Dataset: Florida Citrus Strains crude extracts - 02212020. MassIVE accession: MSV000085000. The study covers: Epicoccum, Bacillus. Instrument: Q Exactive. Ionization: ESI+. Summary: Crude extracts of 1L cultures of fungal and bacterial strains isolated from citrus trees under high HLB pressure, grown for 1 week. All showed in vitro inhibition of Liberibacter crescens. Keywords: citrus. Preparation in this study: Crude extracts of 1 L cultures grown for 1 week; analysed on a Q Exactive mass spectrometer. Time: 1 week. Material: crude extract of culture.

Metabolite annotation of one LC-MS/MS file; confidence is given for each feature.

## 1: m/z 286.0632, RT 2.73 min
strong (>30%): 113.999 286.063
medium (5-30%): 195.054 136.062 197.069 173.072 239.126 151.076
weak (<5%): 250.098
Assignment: Likely formula C12H13N3O2S ([M+Na]+, ion C12H13N3NaO2S+).
Peak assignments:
  m/z 113.999 C2H5NNaOS+
  m/z 151.076 C9H11O2+
  m/z 173.072 C10H9N2O+
  m/z 195.054 C10H8N2NaO+ (C2H5NOS lost)
  m/z 197.069 C10H10N2NaO+ (C2H3NOS lost)
  m/z 286.063 C12H13N3NaO2S+ precursor

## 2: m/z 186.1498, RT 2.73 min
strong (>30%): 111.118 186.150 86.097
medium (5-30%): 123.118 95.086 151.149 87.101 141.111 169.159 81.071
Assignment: Ion formula C10H20NO2+; adduct and structure open.
Peak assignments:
  m/z 81.071 C6H9+
  m/z 86.097 C5H12N+
  m/z 95.086 C7H11+ (C3H9NO2 lost)
  m/z 111.118 C8H15+ (C2H5NO2 lost)
  m/z 123.118 C9H15+ (CH5NO2 lost)
  m/z 186.150 C10H20NO2+ precursor
Ranked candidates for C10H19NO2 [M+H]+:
  Atagabalin, CC1CC(CN)(CC(=O)O)CC1C (0.24)
  something else (0.76)

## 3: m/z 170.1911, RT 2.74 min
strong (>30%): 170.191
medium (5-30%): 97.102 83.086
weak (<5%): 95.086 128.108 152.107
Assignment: Ion formula C11H24N+; adduct and structure open.
Peak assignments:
  m/z 83.086 C6H11+ (C5H13N lost)
  m/z 97.102 C7H13+ (C4H11N lost)
  m/z 170.191 C11H24N+ precursor

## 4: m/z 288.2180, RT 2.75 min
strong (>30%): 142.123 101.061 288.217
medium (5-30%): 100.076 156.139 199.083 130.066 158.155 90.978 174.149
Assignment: Ion formula C15H30NO4+; adduct and structure open.
Peak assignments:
  m/z 100.076 C5H10NO+
  m/z 101.061 C5H9O2+
  m/z 130.066 C9H8N+
  m/z 142.123 C8H16NO+
  m/z 156.139 C9H18NO+
  m/z 158.155 C9H20NO+
  m/z 174.149 C9H20NO2+
  m/z 288.217 C15H30NO4+ precursor

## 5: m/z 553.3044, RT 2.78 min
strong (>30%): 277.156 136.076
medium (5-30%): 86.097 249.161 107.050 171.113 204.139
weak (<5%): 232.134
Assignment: Ion formula C30H41N4O6+; adduct and structure open. Class: Carboxylic acids and derivatives.
Peak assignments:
  m/z 86.097 C5H12N+
  m/z 107.050 C7H7O+
  m/z 136.076 C8H10NO+
  m/z 171.113 C8H15N2O2+
  m/z 204.139 C13H18NO+
  m/z 232.134 C14H18NO2+
  m/z 249.161 C14H21N2O2+
  m/z 277.156 C15H21N2O3+

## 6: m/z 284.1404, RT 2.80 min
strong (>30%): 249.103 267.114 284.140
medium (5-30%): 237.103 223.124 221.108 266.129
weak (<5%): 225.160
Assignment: Likely formula C16H17N3O2 ([M+H]+, ion C16H18N3O2+).
Peak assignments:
  m/z 221.108 C15H13N2+ (CH5NO2 lost)
  m/z 223.124 C15H15N2+ (CH3NO2 lost)
  m/z 237.103 C15H13N2O+ (CH5NO lost)
  m/z 249.103 C16H13N2O+ (H2O + NH3 lost)
  m/z 266.129 C16H16N3O+ (H2O lost)
  m/z 267.114 C16H15N2O2+ (NH3 lost)
  m/z 284.140 C16H18N3O2+ precursor

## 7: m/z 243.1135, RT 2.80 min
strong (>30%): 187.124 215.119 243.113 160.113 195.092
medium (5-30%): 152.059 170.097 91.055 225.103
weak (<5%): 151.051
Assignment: Ion formula C14H15N2O2+; adduct and structure open.
Peak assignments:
  m/z 91.055 C7H7+
  m/z 151.051 C7H7N2O2+ (C7H8 lost)
  m/z 152.059 C7H8N2O2+•
  m/z 160.113 C11H14N+ (C3HNO2 lost)
  m/z 170.097 C12H12N+ (C2H3NO2 lost)
  m/z 187.124 C12H15N2+ (C2O2 lost)
  m/z 195.092 C13H11N2+ (CH4O2 lost)
  m/z 215.119 C13H15N2O+ (CO lost)
  m/z 225.103 C14H13N2O+ (H2O lost)
  m/z 243.113 C14H15N2O2+ precursor

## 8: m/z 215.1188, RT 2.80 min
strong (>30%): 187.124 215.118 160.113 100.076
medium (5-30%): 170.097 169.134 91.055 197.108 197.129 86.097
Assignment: Ion formula C13H15N2O+; adduct and structure open.
Peak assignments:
  m/z 91.055 C7H7+
  m/z 100.076 C5H10NO+
  m/z 160.113 C11H14N+ (C2HNO lost)
  m/z 170.097 C12H12N+ (CH3NO lost)
  m/z 187.124 C12H15N2+ (CO lost)
  m/z 197.108 C13H13N2+ (H2O lost)
  m/z 215.118 C13H15N2O+ precursor

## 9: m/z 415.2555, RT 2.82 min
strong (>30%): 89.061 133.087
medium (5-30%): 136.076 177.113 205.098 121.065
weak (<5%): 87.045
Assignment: Level 3: C18H38O10 | [M+H]+ | Nonaethylene glycol or isomer | OCCOCCOCCOCCOCCOCCOCCOCCOCCO.
Peak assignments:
  m/z 87.045 C4H7O2+
  m/z 89.061 C4H9O2+
  m/z 133.087 C6H13O3+
  m/z 177.113 C8H17O4+

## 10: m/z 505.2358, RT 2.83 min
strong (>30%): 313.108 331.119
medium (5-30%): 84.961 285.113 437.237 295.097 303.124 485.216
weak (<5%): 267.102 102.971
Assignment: No confident match or formula.

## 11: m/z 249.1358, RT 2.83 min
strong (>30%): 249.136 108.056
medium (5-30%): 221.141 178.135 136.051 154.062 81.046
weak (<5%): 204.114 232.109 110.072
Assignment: Likely formula C12H16N4O2 ([M+H]+, ion C12H17N4O2+). Class: Carboxylic acids and derivatives.
Peak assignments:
  m/z 81.046 C4H5N2+
  m/z 108.056 C5H6N3+
  m/z 136.051 C6H6N3O+
  m/z 154.062 C6H8N3O2+ (C6H9N lost)
  m/z 178.135 C10H16N3+ (C2HNO2 lost)
  m/z 204.114 C11H14N3O+ (CH3NO lost)
  m/z 232.109 C12H14N3O2+ (NH3 lost)
  m/z 249.136 C12H17N4O2+ precursor
Ranked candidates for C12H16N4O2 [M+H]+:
  JBIR-74, CCC(C)C1NC(=O)C(=Cc2cnc[nH]2)NC1=O (0.34)
  CC(C)CC1NC(=O)C(=Cc2c[nH]cn2)NC1=O (in silico) (0.07)
  something else (0.59)

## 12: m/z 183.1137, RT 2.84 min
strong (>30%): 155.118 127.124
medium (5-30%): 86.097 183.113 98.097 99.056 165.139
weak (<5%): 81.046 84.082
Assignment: Ion formula C9H15N2O2+; adduct and structure open.
Peak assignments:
  m/z 81.046 C4H5N2+
  m/z 86.097 C5H12N+ (C4H3NO2 lost)
  m/z 98.097 C6H12N+ (C3H3NO2 lost)
  m/z 99.056 C4H7N2O+ (C5H8O lost)
  m/z 127.124 C7H15N2+ (C2O2 lost)
  m/z 155.118 C8H15N2O+ (CO lost)
  m/z 183.113 C9H15N2O2+ precursor
